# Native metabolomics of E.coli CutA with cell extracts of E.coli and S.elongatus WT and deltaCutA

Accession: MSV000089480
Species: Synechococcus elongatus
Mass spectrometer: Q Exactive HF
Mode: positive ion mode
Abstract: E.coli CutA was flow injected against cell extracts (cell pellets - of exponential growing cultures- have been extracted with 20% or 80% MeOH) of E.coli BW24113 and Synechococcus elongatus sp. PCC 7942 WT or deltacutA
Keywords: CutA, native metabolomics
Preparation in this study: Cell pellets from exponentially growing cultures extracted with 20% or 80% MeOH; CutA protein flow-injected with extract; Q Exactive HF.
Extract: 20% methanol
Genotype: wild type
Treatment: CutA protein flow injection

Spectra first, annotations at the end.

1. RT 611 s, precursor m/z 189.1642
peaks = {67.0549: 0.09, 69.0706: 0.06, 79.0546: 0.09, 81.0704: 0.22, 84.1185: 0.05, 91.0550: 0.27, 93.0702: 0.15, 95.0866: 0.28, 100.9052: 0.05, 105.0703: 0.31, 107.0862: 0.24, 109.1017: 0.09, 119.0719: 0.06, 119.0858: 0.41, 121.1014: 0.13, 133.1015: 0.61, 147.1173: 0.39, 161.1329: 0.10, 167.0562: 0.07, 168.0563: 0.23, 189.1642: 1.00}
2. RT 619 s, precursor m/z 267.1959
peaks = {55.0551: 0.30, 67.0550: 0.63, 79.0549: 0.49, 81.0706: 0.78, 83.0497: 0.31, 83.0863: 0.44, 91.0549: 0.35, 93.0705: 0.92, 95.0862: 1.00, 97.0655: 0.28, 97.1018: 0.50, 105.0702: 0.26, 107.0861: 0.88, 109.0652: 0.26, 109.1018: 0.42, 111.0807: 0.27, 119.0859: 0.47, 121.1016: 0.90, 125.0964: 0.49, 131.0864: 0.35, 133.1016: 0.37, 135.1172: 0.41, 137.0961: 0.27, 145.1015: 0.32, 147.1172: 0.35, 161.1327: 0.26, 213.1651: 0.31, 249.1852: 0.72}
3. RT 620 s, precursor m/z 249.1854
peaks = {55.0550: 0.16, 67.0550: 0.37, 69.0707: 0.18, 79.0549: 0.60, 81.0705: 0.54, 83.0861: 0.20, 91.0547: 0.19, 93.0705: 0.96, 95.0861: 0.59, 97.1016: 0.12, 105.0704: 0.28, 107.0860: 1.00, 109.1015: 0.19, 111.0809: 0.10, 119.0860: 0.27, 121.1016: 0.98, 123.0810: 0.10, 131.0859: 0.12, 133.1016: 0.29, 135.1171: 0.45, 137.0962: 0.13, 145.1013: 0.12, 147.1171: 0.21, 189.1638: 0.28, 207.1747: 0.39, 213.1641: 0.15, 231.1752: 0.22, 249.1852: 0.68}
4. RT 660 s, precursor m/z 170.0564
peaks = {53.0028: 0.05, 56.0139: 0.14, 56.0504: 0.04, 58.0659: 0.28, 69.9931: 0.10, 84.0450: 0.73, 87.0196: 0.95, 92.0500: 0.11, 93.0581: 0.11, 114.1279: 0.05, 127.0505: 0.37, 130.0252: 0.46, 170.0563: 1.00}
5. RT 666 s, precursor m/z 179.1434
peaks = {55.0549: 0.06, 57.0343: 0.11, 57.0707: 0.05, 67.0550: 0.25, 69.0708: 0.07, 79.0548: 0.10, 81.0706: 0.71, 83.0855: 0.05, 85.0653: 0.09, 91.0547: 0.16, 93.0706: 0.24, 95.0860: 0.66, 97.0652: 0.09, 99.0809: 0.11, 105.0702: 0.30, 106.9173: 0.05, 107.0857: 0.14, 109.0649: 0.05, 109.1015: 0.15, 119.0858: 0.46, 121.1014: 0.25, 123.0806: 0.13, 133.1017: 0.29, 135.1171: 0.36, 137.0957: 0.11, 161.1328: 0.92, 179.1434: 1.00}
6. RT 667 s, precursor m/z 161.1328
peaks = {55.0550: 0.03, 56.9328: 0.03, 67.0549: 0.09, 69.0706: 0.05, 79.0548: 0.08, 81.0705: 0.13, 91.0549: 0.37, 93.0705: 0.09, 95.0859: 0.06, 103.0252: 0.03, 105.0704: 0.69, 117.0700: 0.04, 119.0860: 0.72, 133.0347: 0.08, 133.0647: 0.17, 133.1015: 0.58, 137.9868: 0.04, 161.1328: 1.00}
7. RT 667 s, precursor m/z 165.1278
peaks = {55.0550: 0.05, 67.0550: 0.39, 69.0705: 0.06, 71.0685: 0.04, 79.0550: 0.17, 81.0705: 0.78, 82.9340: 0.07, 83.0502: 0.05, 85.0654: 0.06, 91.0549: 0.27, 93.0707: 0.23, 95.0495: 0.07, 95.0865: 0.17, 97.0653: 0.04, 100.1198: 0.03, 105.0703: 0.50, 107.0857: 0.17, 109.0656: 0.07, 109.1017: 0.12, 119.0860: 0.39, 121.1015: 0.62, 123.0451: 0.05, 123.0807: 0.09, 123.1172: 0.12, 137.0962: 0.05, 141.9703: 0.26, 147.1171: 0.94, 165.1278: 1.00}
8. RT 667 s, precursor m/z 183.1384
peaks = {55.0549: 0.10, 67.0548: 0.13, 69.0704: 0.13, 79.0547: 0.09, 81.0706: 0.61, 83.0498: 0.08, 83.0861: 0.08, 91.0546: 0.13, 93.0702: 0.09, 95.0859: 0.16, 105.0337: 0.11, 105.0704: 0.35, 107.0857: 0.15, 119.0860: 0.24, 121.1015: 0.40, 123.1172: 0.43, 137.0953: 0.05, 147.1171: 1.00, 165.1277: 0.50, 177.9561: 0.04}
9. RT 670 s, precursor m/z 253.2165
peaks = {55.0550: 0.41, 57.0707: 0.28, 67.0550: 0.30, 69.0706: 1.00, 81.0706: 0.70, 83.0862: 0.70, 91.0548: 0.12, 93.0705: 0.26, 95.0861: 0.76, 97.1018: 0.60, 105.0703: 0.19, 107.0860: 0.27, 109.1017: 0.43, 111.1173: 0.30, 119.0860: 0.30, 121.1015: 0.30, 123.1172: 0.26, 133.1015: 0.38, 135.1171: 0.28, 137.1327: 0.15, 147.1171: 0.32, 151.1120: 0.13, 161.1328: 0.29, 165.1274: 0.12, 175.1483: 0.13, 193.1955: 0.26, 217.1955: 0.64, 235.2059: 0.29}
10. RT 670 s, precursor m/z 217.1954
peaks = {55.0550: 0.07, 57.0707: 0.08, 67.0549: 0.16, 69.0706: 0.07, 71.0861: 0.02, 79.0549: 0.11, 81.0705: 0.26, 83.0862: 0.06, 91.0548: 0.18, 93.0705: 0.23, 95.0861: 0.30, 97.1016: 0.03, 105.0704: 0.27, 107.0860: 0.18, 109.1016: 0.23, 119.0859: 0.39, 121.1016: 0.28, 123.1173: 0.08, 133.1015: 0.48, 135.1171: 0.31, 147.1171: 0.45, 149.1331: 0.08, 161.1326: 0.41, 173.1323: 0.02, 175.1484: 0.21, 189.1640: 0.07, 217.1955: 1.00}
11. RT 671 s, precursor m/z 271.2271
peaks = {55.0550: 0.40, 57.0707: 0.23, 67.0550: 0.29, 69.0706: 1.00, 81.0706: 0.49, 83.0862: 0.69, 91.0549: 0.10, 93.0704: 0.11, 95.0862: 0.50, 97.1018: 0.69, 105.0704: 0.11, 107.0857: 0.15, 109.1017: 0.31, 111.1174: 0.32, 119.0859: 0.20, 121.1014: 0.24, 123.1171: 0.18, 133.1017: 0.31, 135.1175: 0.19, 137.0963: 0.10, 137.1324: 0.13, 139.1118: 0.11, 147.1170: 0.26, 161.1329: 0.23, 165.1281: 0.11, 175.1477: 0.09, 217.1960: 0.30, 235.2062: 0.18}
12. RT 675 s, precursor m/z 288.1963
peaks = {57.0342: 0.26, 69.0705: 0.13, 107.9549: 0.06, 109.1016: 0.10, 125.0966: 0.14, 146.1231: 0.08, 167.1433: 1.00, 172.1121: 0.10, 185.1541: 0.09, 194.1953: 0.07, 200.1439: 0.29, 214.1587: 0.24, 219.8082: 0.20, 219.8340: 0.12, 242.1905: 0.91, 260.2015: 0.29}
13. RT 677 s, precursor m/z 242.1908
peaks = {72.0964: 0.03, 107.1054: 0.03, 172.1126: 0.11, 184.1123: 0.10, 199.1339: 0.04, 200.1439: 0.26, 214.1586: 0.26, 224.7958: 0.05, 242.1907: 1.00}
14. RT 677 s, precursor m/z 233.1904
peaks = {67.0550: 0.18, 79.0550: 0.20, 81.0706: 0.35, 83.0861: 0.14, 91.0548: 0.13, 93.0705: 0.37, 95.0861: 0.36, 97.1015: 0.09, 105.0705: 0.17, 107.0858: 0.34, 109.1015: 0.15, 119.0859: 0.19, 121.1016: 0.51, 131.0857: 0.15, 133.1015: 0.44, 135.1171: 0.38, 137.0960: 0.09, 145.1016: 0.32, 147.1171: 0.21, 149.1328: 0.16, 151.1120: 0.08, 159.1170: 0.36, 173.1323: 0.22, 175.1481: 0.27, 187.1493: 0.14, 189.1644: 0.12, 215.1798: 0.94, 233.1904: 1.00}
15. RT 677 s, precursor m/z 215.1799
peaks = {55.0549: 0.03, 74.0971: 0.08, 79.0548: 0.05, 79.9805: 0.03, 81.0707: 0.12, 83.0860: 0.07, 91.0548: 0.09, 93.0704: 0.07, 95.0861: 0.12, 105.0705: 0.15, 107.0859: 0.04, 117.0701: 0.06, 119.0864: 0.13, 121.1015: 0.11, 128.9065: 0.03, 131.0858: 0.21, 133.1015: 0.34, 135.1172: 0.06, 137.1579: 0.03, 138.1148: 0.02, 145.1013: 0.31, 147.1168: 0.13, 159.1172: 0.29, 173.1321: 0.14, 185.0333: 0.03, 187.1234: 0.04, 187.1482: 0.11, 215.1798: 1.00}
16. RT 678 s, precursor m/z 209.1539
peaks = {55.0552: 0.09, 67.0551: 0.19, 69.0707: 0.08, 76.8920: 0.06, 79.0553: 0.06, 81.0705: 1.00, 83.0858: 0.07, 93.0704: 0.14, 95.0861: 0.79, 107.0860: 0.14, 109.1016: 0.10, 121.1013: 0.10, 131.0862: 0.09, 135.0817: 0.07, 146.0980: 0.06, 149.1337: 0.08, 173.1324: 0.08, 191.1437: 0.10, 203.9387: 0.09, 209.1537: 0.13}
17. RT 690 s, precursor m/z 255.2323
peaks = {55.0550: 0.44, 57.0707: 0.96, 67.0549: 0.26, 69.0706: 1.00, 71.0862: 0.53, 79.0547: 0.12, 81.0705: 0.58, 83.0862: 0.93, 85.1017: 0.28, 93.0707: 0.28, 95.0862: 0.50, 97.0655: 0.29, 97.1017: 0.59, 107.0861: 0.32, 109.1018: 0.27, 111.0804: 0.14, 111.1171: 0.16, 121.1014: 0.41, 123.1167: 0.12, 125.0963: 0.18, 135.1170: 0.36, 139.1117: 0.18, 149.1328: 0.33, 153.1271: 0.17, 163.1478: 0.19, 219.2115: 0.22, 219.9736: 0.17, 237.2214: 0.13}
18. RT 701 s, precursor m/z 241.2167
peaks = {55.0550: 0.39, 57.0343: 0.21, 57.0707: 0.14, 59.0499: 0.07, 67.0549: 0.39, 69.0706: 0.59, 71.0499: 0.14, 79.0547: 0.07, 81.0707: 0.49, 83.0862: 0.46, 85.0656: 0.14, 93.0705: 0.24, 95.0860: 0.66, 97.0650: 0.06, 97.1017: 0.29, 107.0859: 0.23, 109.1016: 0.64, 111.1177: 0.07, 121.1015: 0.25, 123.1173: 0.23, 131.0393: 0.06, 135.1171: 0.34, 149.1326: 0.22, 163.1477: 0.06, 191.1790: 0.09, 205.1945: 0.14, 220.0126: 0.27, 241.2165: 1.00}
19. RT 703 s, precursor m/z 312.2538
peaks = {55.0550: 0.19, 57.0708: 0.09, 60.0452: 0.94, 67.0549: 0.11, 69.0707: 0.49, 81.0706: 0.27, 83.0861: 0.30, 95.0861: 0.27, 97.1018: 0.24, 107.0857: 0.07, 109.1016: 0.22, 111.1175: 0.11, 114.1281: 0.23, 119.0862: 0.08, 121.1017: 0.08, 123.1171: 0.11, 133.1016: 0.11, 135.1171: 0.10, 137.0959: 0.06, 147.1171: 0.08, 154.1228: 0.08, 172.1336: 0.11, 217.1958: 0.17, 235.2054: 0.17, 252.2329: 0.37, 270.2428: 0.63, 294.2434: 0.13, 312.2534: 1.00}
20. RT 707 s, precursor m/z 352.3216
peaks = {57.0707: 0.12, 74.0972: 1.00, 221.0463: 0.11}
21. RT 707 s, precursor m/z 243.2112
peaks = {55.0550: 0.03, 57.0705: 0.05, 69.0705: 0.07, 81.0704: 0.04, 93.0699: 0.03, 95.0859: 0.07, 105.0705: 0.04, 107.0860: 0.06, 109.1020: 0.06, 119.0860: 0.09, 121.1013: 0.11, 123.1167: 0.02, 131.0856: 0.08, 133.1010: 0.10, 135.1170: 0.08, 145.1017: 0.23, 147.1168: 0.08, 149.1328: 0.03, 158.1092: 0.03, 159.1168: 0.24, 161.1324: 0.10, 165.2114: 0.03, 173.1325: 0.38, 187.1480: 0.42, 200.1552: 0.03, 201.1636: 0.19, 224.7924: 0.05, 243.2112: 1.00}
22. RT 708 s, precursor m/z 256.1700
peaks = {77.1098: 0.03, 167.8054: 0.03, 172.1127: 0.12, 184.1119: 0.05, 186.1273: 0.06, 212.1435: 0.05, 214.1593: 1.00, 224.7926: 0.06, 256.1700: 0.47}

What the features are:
1 (189.1642): The ion is C14H21+.
Chance of each structure for C14H22O [M+H-H2O]+: C=C(C)C1CCC2(C)CCC(O)C=C2C1 (9%) | CC1(O)CCC2C=CCC3C(C21)C3(C)C (in silico) (3%) | CC1=CC2(C=CC(C)O2)C(C(C)C)CC1 (3%) | not listed (85%)
Fragment ions: 67.0549 C5H7+ (C9H14 lost) | 69.0706 C5H9+ (C9H12 lost) | 79.0546 C6H7+ (C8H14 lost) | 81.0704 C6H9+ (C8H12 lost) | 91.0550 C7H7+ (C7H14 lost) | 93.0702 C7H9+ (C7H12 lost) | 95.0866 C7H11+ (C7H10 lost) | 105.0703 C8H9+ (C6H12 lost) | 107.0862 C8H11+ (C6H10 lost) | 109.1017 C8H13+ (C6H8 lost) | 119.0858 C9H11+ (C5H10 lost) | 121.1014 C9H13+ (C5H8 lost) | 133.1015 C10H13+ (C4H8 lost) | 147.1173 C11H15+ (C3H6 lost) | 161.1329 C12H17+ (C2H4 lost) | 189.1642 precursor
2 (267.1959): The ion is C16H27O3+.
Fragment ions: 55.0551 C4H7+ | 67.0550 C5H7+ | 79.0549 C6H7+ (C10H20O3 lost) | 81.0706 C6H9+ (C10H18O3 lost) | 83.0497 C5H7O+ (C11H20O2 lost) | 83.0863 C6H11+ (C10H16O3 lost) | 91.0549 C7H7+ (C9H20O3 lost) | 93.0705 C7H9+ (C9H18O3 lost) | 95.0862 C7H11+ (C9H16O3 lost) | 97.0655 C6H9O+ (C10H18O2 lost) | 97.1018 C7H13+ (C9H14O3 lost) | 105.0702 C8H9+ (C8H18O3 lost) | 107.0861 C8H11+ (C8H16O3 lost) | 109.0652 C7H9O+ (C9H18O2 lost) | 109.1018 C8H13+ (C8H14O3 lost) | 111.0807 C7H11O+ (C9H16O2 lost) | 119.0859 C9H11+ (C7H16O3 lost) | 121.1016 C9H13+ (C7H14O3 lost) | 125.0964 C8H13O+ (C8H14O2 lost) | 131.0864 C10H11+ (C6H16O3 lost) | 133.1016 C10H13+ (C6H14O3 lost) | 135.1172 C10H15+ (C6H12O3 lost) | 137.0961 C9H13O+ (C7H14O2 lost) | 145.1015 C11H13+ (C5H14O3 lost) | 147.1172 C11H15+ (C5H12O3 lost) | 161.1327 C12H17+ (C4H10O3 lost) | 213.1651 C16H21+ (3 H2O lost) | 249.1852 C16H25O2+ (H2O lost)
3 (249.1854): The ion is C16H25O2+. Possibly an in-source product of 2.
Fragment ions: 55.0550 C4H7+ (C12H18O2 lost) | 67.0550 C5H7+ (C11H18O2 lost) | 69.0707 C5H9+ (C11H16O2 lost) | 79.0549 C6H7+ (C10H18O2 lost) | 81.0705 C6H9+ (C10H16O2 lost) | 83.0861 C6H11+ (C10H14O2 lost) | 91.0547 C7H7+ (C9H18O2 lost) | 93.0705 C7H9+ (C9H16O2 lost) | 95.0861 C7H11+ (C9H14O2 lost) | 97.1016 C7H13+ (C9H12O2 lost) | 105.0704 C8H9+ (C8H16O2 lost) | 107.0860 C8H11+ (C8H14O2 lost) | 109.1015 C8H13+ (C8H12O2 lost) | 111.0809 C7H11O+ (C9H14O lost) | 119.0860 C9H11+ (C7H14O2 lost) | 121.1016 C9H13+ (C7H12O2 lost) | 123.0810 C8H11O+ (C8H14O lost) | 131.0859 C10H11+ (C6H14O2 lost) | 133.1016 C10H13+ (C6H12O2 lost) | 135.1171 C10H15+ (C6H10O2 lost) | 137.0962 C9H13O+ (C7H12O lost) | 145.1013 C11H13+ (C5H12O2 lost) | 147.1171 C11H15+ (C5H10O2 lost) | 189.1638 C14H21+ (C2H4O2 lost) | 207.1747 C14H23O+ (C2H2O lost) | 213.1641 C16H21+ (2 H2O lost) | 231.1752 C16H23O+ (H2O lost) | 249.1852 precursor
4 (170.0564): Likely formula C6H7N3O3 ([M+H]+, ion C6H8N3O3+).
Chance of each structure for C6H7N3O3 [M+H]+: 6-prop-2-enoxy-1H-1,3,5-triazine-2,4-dione, C=CCOc1nc(=O)[nH]c(=O)[nH]1 (12%) | 1-prop-2-enyl-1,3,5-triazinane-2,4,6-trione, C=CCn1c(=O)[nH]c(=O)[nH]c1=O (12%) | not listed (76%)
Fragment ions: 53.0028 C3HO+ (C3H7N3O2 lost) | 56.0139 C2H2NO+ (C4H6N2O2 lost) | 56.0504 C3H6N+ (C3H2N2O3 lost) | 58.0659 C3H8N+ (C3N2O3 lost) | 69.9931 C2NO2+ (C4H8N2O lost) | 84.0450 C4H6NO+ (C2H2N2O2 lost) | 87.0196 C2H3N2O2+ (C4H5NO lost) | 127.0505 C5H7N2O2+ (HNCO lost) | 130.0252 C3H4N3O3+ (C3H4 lost) | 170.0563 precursor
5 (179.1434): The ion is C12H19O+.
Chance of each structure for C12H18O [M+H]+: 2-(cyclohexen-1-yl)cyclohexan-1-one, O=C1CCCCC1C1=CCCCC1 (11%) | not listed (89%)
Fragment ions: 55.0549 C4H7+ (C8H12O lost) | 57.0343 C3H5O+ (C9H14 lost) | 57.0707 C4H9+ (C8H10O lost) | 67.0550 C5H7+ (C7H12O lost) | 69.0708 C5H9+ (C7H10O lost) | 79.0548 C6H7+ (C6H12O lost) | 81.0706 C6H9+ (C6H10O lost) | 83.0855 C6H11+ (C6H8O lost) | 85.0653 C5H9O+ (C7H10 lost) | 91.0547 C7H7+ (C5H12O lost) | 93.0706 C7H9+ (C5H10O lost) | 95.0860 C7H11+ (C5H8O lost) | 97.0652 C6H9O+ (C6H10 lost) | 99.0809 C6H11O+ (C6H8 lost) | 105.0702 C8H9+ (C4H10O lost) | 107.0857 C8H11+ (C4H8O lost) | 109.0649 C7H9O+ (C5H10 lost) | 109.1015 C8H13+ (C4H6O lost) | 119.0858 C9H11+ (C3H8O lost) | 121.1014 C9H13+ (C3H6O lost) | 123.0806 C8H11O+ (C4H8 lost) | 133.1017 C10H13+ (C2H6O lost) | 135.1171 C10H15+ (C2H4O lost) | 137.0957 C9H13O+ (C3H6 lost) | 161.1328 C12H17+ (H2O lost) | 179.1434 precursor
6 (161.1328): The ion is C12H17+. Co-elutes with 5, which gives this ion as a fragment: possibly formed in the source.
Fragment ions: 67.0549 C5H7+ (C7H10 lost) | 69.0706 C5H9+ (C7H8 lost) | 79.0548 C6H7+ (C6H10 lost) | 81.0705 C6H9+ (C6H8 lost) | 91.0549 C7H7+ (C5H10 lost) | 93.0705 C7H9+ (C5H8 lost) | 95.0859 C7H11+ (C5H6 lost) | 105.0704 C8H9+ (C4H8 lost) | 117.0700 C9H9+ (C3H8 lost) | 119.0860 C9H11+ (C3H6 lost) | 133.1015 C10H13+ (C2H4 lost) | 161.1328 precursor
7 (165.1278): The ion is C11H17O+. Likely class: Organooxygen compounds.
Fragment ions: 55.0550 C4H7+ (C7H10O lost) | 67.0550 C5H7+ (C6H10O lost) | 69.0705 C5H9+ (C6H8O lost) | 79.0550 C6H7+ (C5H10O lost) | 81.0705 C6H9+ (C5H8O lost) | 83.0502 C5H7O+ (C6H10 lost) | 85.0654 C5H9O+ (C6H8 lost) | 91.0549 C7H7+ (C4H10O lost) | 93.0707 C7H9+ (C4H8O lost) | 95.0495 C6H7O+ (C5H10 lost) | 95.0865 C7H11+ (C4H6O lost) | 97.0653 C6H9O+ (C5H8 lost) | 105.0703 C8H9+ (C3H8O lost) | 107.0857 C8H11+ (C3H6O lost) | 109.0656 C7H9O+ (C4H8 lost) | 109.1017 C8H13+ (C3H4O lost) | 119.0860 C9H11+ (C2H6O lost) | 121.1015 C9H13+ (C2H4O lost) | 123.0807 C8H11O+ (C3H6 lost) | 123.1172 C9H15+ (C2H2O lost) | 137.0962 C9H13O+ (C2H4 lost) | 147.1171 C11H15+ (H2O lost) | 165.1278 precursor
8 (183.1384): The ion is C11H19O2+.
Chance of each structure: 6-(3-hexenyl)tetrahydro-2H-pyran-2-one, CCC=CCCC1CCCC(=O)O1 as [M+H]+ (11%) | CC(O)CCCCCC1CCC(=O)O1 as [M+H-H2O]+ (in silico) (8%) | 4-Hydroxy-4-methyl-7-decenoic acid gamma-lactone, CCC=CCCC1(C)CCC(=O)O1 as [M+H]+ (3%) | not listed (78%)
Fragment ions: 55.0549 C4H7+ (C7H12O2 lost) | 67.0548 C5H7+ (C6H12O2 lost) | 69.0704 C5H9+ (C6H10O2 lost) | 79.0547 C6H7+ (C5H12O2 lost) | 81.0706 C6H9+ (C5H10O2 lost) | 83.0498 C5H7O+ (C6H12O lost) | 83.0861 C6H11+ (C5H8O2 lost) | 91.0546 C7H7+ (C4H12O2 lost) | 93.0702 C7H9+ (C4H10O2 lost) | 95.0859 C7H11+ (C4H8O2 lost) | 105.0704 C8H9+ (C3H10O2 lost) | 107.0857 C8H11+ (C3H8O2 lost) | 119.0860 C9H11+ (C2H8O2 lost) | 121.1015 C9H13+ (C2H6O2 lost) | 123.1172 C9H15+ (C2H4O2 lost) | 147.1171 C11H15+ (2 H2O lost) | 165.1277 C11H17O+ (H2O lost)
9 (253.2165): The ion is C16H29O2+. Likely class: Fatty Acyls.
Fragment ions: 55.0550 C4H7+ (C12H22O2 lost) | 57.0707 C4H9+ (C12H20O2 lost) | 67.0550 C5H7+ (C11H22O2 lost) | 69.0706 C5H9+ (C11H20O2 lost) | 81.0706 C6H9+ (C10H20O2 lost) | 83.0862 C6H11+ (C10H18O2 lost) | 91.0548 C7H7+ (C9H22O2 lost) | 93.0705 C7H9+ (C9H20O2 lost) | 95.0861 C7H11+ (C9H18O2 lost) | 97.1018 C7H13+ (C9H16O2 lost) | 105.0703 C8H9+ (C8H20O2 lost) | 107.0860 C8H11+ (C8H18O2 lost) | 109.1017 C8H13+ (C8H16O2 lost) | 111.1173 C8H15+ (C8H14O2 lost) | 119.0860 C9H11+ (C7H18O2 lost) | 121.1015 C9H13+ (C7H16O2 lost) | 123.1172 C9H15+ (C7H14O2 lost) | 133.1015 C10H13+ (C6H16O2 lost) | 135.1171 C10H15+ (C6H14O2 lost) | 137.1327 C10H17+ (C6H12O2 lost) | 151.1120 C10H15O+ (C6H14O lost) | 165.1274 C11H17O+ (C5H12O lost) | 175.1483 C13H19+ (C3H10O2 lost) | 193.1955 C14H25+ (C2H4O2 lost) | 217.1955 C16H25+ (2 H2O lost) | 235.2059 C16H27O+ (H2O lost)
10 (217.1954): The ion is C16H25+.
Fragment ions: 55.0550 C4H7+ (C12H18 lost) | 57.0707 C4H9+ (C12H16 lost) | 67.0549 C5H7+ (C11H18 lost) | 69.0706 C5H9+ (C11H16 lost) | 71.0861 C5H11+ (C11H14 lost) | 79.0549 C6H7+ (C10H18 lost) | 81.0705 C6H9+ (C10H16 lost) | 83.0862 C6H11+ (C10H14 lost) | 91.0548 C7H7+ (C9H18 lost) | 93.0705 C7H9+ (C9H16 lost) | 95.0861 C7H11+ (C9H14 lost) | 97.1016 C7H13+ (C9H12 lost) | 105.0704 C8H9+ (C8H16 lost) | 107.0860 C8H11+ (C8H14 lost) | 109.1016 C8H13+ (C8H12 lost) | 119.0859 C9H11+ (C7H14 lost) | 121.1016 C9H13+ (C7H12 lost) | 123.1173 C9H15+ (C7H10 lost) | 133.1015 C10H13+ (C6H12 lost) | 135.1171 C10H15+ (C6H10 lost) | 147.1171 C11H15+ (C5H10 lost) | 149.1331 C11H17+ (C5H8 lost) | 161.1326 C12H17+ (C4H8 lost) | 175.1484 C13H19+ (C3H6 lost) | 189.1640 C14H21+ (C2H4 lost) | 217.1955 precursor
11 (271.2271): The ion is C16H31O3+. Likely class: Fatty Acyls.
Fragment ions: 55.0550 C4H7+ | 57.0707 C4H9+ | 67.0550 C5H7+ | 69.0706 C5H9+ | 81.0706 C6H9+ (C10H22O3 lost) | 83.0862 C6H11+ (C10H20O3 lost) | 91.0549 C7H7+ (C9H24O3 lost) | 93.0704 C7H9+ (C9H22O3 lost) | 95.0862 C7H11+ (C9H20O3 lost) | 97.1018 C7H13+ (C9H18O3 lost) | 105.0704 C8H9+ (C8H22O3 lost) | 107.0857 C8H11+ (C8H20O3 lost) | 109.1017 C8H13+ (C8H18O3 lost) | 111.1174 C8H15+ (C8H16O3 lost) | 119.0859 C9H11+ (C7H20O3 lost) | 121.1014 C9H13+ (C7H18O3 lost) | 123.1171 C9H15+ (C7H16O3 lost) | 133.1017 C10H13+ (C6H18O3 lost) | 135.1175 C10H15+ (C6H16O3 lost) | 137.0963 C9H13O+ (C7H18O2 lost) | 137.1324 C10H17+ (C6H14O3 lost) | 139.1118 C9H15O+ (C7H16O2 lost) | 147.1170 C11H15+ (C5H16O3 lost) | 175.1477 C13H19+ (C3H12O3 lost) | 217.1960 C16H25+ (3 H2O lost) | 235.2062 C16H27O+ (2 H2O lost)
12 (288.1963): The ion is C18H26NO2+.
Fragment ions: 57.0342 C3H5O+ | 69.0705 C5H9+ | 109.1016 C8H13+ (C10H13NO2 lost) | 125.0966 C8H13O+ (C10H13NO lost) | 167.1433 C11H19O+ (C7H7NO lost) | 172.1121 C12H14N+ (C6H12O2 lost) | 185.1541 C11H21O2+ (C7H5N lost) | 200.1439 C14H18N+ (C4H8O2 lost) | 214.1587 C15H20N+ (C3H6O2 lost) | 242.1905 C17H24N+ (CH2O2 lost) | 260.2015 C17H26NO+ (CO lost)
13 (242.1908): The ion is C17H24N+.
Fragment ions: 172.1126 C12H14N+ (C5H10 lost) | 184.1123 C13H14N+ (C4H10 lost) | 200.1439 C14H18N+ (C3H6 lost) | 214.1586 C15H20N+ (C2H4 lost) | 242.1907 precursor
14 (233.1904): The ion is C16H25O+.
Fragment ions: 67.0550 C5H7+ (C11H18O lost) | 79.0550 C6H7+ (C10H18O lost) | 81.0706 C6H9+ (C10H16O lost) | 83.0861 C6H11+ (C10H14O lost) | 91.0548 C7H7+ (C9H18O lost) | 93.0705 C7H9+ (C9H16O lost) | 95.0861 C7H11+ (C9H14O lost) | 97.1015 C7H13+ (C9H12O lost) | 105.0705 C8H9+ (C8H16O lost) | 107.0858 C8H11+ (C8H14O lost) | 109.1015 C8H13+ (C8H12O lost) | 119.0859 C9H11+ (C7H14O lost) | 121.1016 C9H13+ (C7H12O lost) | 131.0857 C10H11+ (C6H14O lost) | 133.1015 C10H13+ (C6H12O lost) | 135.1171 C10H15+ (C6H10O lost) | 137.0960 C9H13O+ (C7H12 lost) | 145.1016 C11H13+ (C5H12O lost) | 147.1171 C11H15+ (C5H10O lost) | 149.1328 C11H17+ (C5H8O lost) | 151.1120 C10H15O+ (C6H10 lost) | 159.1170 C12H15+ (C4H10O lost) | 173.1323 C13H17+ (C3H8O lost) | 175.1481 C13H19+ (C3H6O lost) | 187.1493 C14H19+ (C2H6O lost) | 189.1644 C14H21+ (C2H4O lost) | 215.1798 C16H23+ (H2O lost) | 233.1904 precursor
15 (215.1799): The ion is C16H23+.
Fragment ions: 55.0549 C4H7+ (C12H16 lost) | 79.0548 C6H7+ (C10H16 lost) | 81.0707 C6H9+ (C10H14 lost) | 83.0860 C6H11+ (C10H12 lost) | 91.0548 C7H7+ (C9H16 lost) | 93.0704 C7H9+ (C9H14 lost) | 95.0861 C7H11+ (C9H12 lost) | 105.0705 C8H9+ (C8H14 lost) | 107.0859 C8H11+ (C8H12 lost) | 117.0701 C9H9+ (C7H14 lost) | 119.0864 C9H11+ (C7H12 lost) | 121.1015 C9H13+ (C7H10 lost) | 131.0858 C10H11+ (C6H12 lost) | 133.1015 C10H13+ (C6H10 lost) | 135.1172 C10H15+ (C6H8 lost) | 145.1013 C11H13+ (C5H10 lost) | 147.1168 C11H15+ (C5H8 lost) | 159.1172 C12H15+ (C4H8 lost) | 173.1321 C13H17+ (C3H6 lost) | 187.1482 C14H19+ (C2H4 lost) | 215.1798 precursor
16 (209.1539): The ion is C13H21O2+.
Fragment ions: 55.0552 C4H7+ (C9H14O2 lost) | 67.0551 C5H7+ (C8H14O2 lost) | 69.0707 C5H9+ (C8H12O2 lost) | 79.0553 C6H7+ (C7H14O2 lost) | 81.0705 C6H9+ (C7H12O2 lost) | 83.0858 C6H11+ (C7H10O2 lost) | 93.0704 C7H9+ (C6H12O2 lost) | 95.0861 C7H11+ (C6H10O2 lost) | 107.0860 C8H11+ (C5H10O2 lost) | 109.1016 C8H13+ (C5H8O2 lost) | 121.1013 C9H13+ (C4H8O2 lost) | 131.0862 C10H11+ (C3H10O2 lost) | 135.0817 C9H11O+ (C4H10O lost) | 149.1337 C11H17+ (C2H4O2 lost) | 173.1324 C13H17+ (2 H2O lost) | 191.1437 C13H19O+ (H2O lost) | 209.1537 precursor
17 (255.2323): The ion is C16H31O2+. Likely class: Fatty Acyls.
Fragment ions: 55.0550 C4H7+ | 57.0707 C4H9+ (C12H22O2 lost) | 67.0549 C5H7+ (C11H24O2 lost) | 69.0706 C5H9+ (C11H22O2 lost) | 71.0862 C5H11+ (C11H20O2 lost) | 79.0547 C6H7+ (C10H24O2 lost) | 81.0705 C6H9+ (C10H22O2 lost) | 83.0862 C6H11+ (C10H20O2 lost) | 85.1017 C6H13+ (C10H18O2 lost) | 93.0707 C7H9+ (C9H22O2 lost) | 95.0862 C7H11+ (C9H20O2 lost) | 97.0655 C6H9O+ (C10H22O lost) | 97.1017 C7H13+ (C9H18O2 lost) | 107.0861 C8H11+ (C8H20O2 lost) | 109.1018 C8H13+ (C8H18O2 lost) | 111.0804 C7H11O+ (C9H20O lost) | 111.1171 C8H15+ (C8H16O2 lost) | 121.1014 C9H13+ (C7H18O2 lost) | 123.1167 C9H15+ (C7H16O2 lost) | 125.0963 C8H13O+ (C8H18O lost) | 135.1170 C10H15+ (C6H16O2 lost) | 139.1117 C9H15O+ (C7H16O lost) | 153.1271 C10H17O+ (C6H14O lost) | 219.2115 C16H27+ (2 H2O lost) | 237.2214 C16H29O+ (H2O lost)
18 (241.2167): The ion is C15H29O2+.
Fragment ions: 55.0550 C4H7+ (C11H22O2 lost) | 57.0343 C3H5O+ (C12H24O lost) | 57.0707 C4H9+ (C11H20O2 lost) | 59.0499 C3H7O+ (C12H22O lost) | 67.0549 C5H7+ (C10H22O2 lost) | 69.0706 C5H9+ (C10H20O2 lost) | 71.0499 C4H7O+ (C11H22O lost) | 79.0547 C6H7+ (C9H22O2 lost) | 81.0707 C6H9+ (C9H20O2 lost) | 83.0862 C6H11+ (C9H18O2 lost) | 85.0656 C5H9O+ (C10H20O lost) | 93.0705 C7H9+ (C8H20O2 lost) | 95.0860 C7H11+ (C8H18O2 lost) | 97.0650 C6H9O+ (C9H20O lost) | 97.1017 C7H13+ (C8H16O2 lost) | 107.0859 C8H11+ (C7H18O2 lost) | 109.1016 C8H13+ (C7H16O2 lost) | 111.1177 C8H15+ (C7H14O2 lost) | 121.1015 C9H13+ (C6H16O2 lost) | 123.1173 C9H15+ (C6H14O2 lost) | 163.1477 C12H19+ (C3H10O2 lost) | 191.1790 C14H23+ (CH6O2 lost) | 241.2165 precursor
19 (312.2538): The ion is C18H34NO3+.
Fragment ions: 55.0550 C4H7+ | 57.0708 C4H9+ | 60.0452 C2H6NO+ | 67.0549 C5H7+ | 69.0707 C5H9+ | 81.0706 C6H9+ | 83.0861 C6H11+ | 95.0861 C7H11+ | 97.1018 C7H13+ | 107.0857 C8H11+ | 109.1016 C8H13+ | 111.1175 C8H15+ | 114.1281 C7H16N+ (C11H18O3 lost) | 119.0862 C9H11+ (C9H23NO3 lost) | 121.1017 C9H13+ (C9H21NO3 lost) | 123.1171 C9H15+ (C9H19NO3 lost) | 133.1016 C10H13+ (C8H21NO3 lost) | 135.1171 C10H15+ (C8H19NO3 lost) | 137.0959 C9H13O+ (C9H21NO2 lost) | 147.1171 C11H15+ (C7H19NO3 lost) | 154.1228 C9H16NO+ (C9H18O2 lost) | 172.1336 C9H18NO2+ (C9H16O lost) | 217.1958 C16H25+ (C2H9NO3 lost) | 235.2054 C16H27O+ (C2H7NO2 lost) | 252.2329 C16H30NO+ (C2H4O2 lost) | 270.2428 C16H32NO2+ (C2H2O lost) | 294.2434 C18H32NO2+ (H2O lost) | 312.2534 precursor
20 (352.3216): The ion is C22H42NO2+.
Fragment ions: 57.0707 C4H9+ | 74.0972 C4H12N+
21 (243.2112): The ion is C18H27+.
Chance of each structure for C18H28O [M+H-H2O]+: CCC=CCC=CCC=CC=CC(O)CC=CCC (in silico) (4%) | CCC=CCC=CC=CC(O)CC=CCC=CCC (in silico) (3%) | CCC=CCC=CCC=CCC=CC=CC(O)CC (in silico) (3%) | not listed (90%)
Fragment ions: 55.0550 C4H7+ (C14H20 lost) | 57.0705 C4H9+ (C14H18 lost) | 69.0705 C5H9+ (C13H18 lost) | 81.0704 C6H9+ (C12H18 lost) | 93.0699 C7H9+ (C11H18 lost) | 95.0859 C7H11+ (C11H16 lost) | 105.0705 C8H9+ (C10H18 lost) | 107.0860 C8H11+ (C10H16 lost) | 109.1020 C8H13+ (C10H14 lost) | 119.0860 C9H11+ (C9H16 lost) | 121.1013 C9H13+ (C9H14 lost) | 123.1167 C9H15+ (C9H12 lost) | 131.0856 C10H11+ (C8H16 lost) | 133.1010 C10H13+ (C8H14 lost) | 135.1170 C10H15+ (C8H12 lost) | 145.1017 C11H13+ (C7H14 lost) | 147.1168 C11H15+ (C7H12 lost) | 149.1328 C11H17+ (C7H10 lost) | 159.1168 C12H15+ (C6H12 lost) | 161.1324 C12H17+ (C6H10 lost) | 173.1325 C13H17+ (C5H10 lost) | 187.1480 C14H19+ (C4H8 lost) | 201.1636 C15H21+ (C3H6 lost) | 243.2112 precursor
22 (256.1700): The ion is C17H22NO+.
Fragment ions: 172.1127 C12H14N+ (C5H8O lost) | 184.1119 C13H14N+ (C4H8O lost) | 186.1273 C13H16N+ (C4H6O lost) | 212.1435 C15H18N+ (C2H4O lost) | 214.1593 C15H20N+ (C2H2O lost) | 256.1700 precursor
